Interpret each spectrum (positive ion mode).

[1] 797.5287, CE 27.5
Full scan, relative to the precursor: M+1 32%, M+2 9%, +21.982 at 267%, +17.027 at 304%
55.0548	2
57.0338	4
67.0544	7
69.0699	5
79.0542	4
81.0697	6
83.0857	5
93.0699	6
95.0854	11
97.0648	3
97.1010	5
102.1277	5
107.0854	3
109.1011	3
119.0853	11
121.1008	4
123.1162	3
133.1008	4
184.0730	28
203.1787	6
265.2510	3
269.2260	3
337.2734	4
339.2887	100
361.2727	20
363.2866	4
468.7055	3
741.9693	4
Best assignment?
Likely formula C44H77O10P ([M+H]+, ion C44H78O10P+). Class: Glycerophospholipids. Confidence 0.90. RT = 13.6 min.
Assigned peaks: 361.2727 = C23H37O3+; 339.2887 = C21H39O3+; 337.2734 = C21H37O3+; 203.1787 = C15H23+; 121.1008 = C9H13+; 119.0853 = C9H11+; 97.1010 = C7H13+; 95.0854 = C7H11+; 93.0699 = C7H9+; 83.0857 = C6H11+; 81.0697 = C6H9+; 69.0699 = C5H9+; 67.0544 = C5H7+; 57.0338 = C3H5O+

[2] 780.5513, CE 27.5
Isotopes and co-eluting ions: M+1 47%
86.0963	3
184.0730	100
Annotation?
Likely formula C44H78NO8P ([M+H]+, ion C44H79NO8P+). Confidence 1.00. RT = 13.8 min

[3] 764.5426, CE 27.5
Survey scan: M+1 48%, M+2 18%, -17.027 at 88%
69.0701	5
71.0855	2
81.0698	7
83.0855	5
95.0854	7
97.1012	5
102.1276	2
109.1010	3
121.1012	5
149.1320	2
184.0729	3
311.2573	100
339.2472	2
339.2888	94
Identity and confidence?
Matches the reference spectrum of BMP 16:1_18:1: C40H75O10P, ion [M+NH4]+. RT = 13.6 min.
Assigned peaks: 339.2888 = C21H39O3+; 311.2573 = C19H35O3+; 121.1012 = C9H13+; 109.1010 = C8H13+; 97.1012 = C7H13+; 95.0854 = C7H11+; 83.0855 = C6H11+; 81.0698 = C6H9+

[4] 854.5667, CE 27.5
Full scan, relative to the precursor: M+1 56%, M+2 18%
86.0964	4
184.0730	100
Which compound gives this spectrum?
Lipid PC 42:10 (C50H80NO8P, [M+H]+); chains and positions are not fixed. Confidence 0.98. RT = 13.7 min.
Assigned peaks: 86.0964 = C5H12N+

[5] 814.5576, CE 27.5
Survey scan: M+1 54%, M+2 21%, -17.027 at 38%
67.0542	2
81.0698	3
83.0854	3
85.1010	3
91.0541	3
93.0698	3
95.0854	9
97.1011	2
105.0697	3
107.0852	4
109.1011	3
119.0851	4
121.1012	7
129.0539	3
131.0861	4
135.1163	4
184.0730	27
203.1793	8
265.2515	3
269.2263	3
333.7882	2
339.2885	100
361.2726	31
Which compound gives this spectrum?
The ion is C44H81NO10P+. Class: Glycerophospholipids. Confidence 0.99. RT = 13.7 min.
Assigned peaks: 361.2726 = C23H37O3+; 339.2885 = C21H39O3+; 203.1793 = C15H23+; 121.1012 = C9H13+; 95.0854 = C7H11+

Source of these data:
Instrument: Thermo Q Exactive Orbitrap
Run details: method: positive mode; run type: pooled QC; sample source: Heart; genotype: CHCHD10 S55L Het; treatment: Control Diet; material: Heart
Title: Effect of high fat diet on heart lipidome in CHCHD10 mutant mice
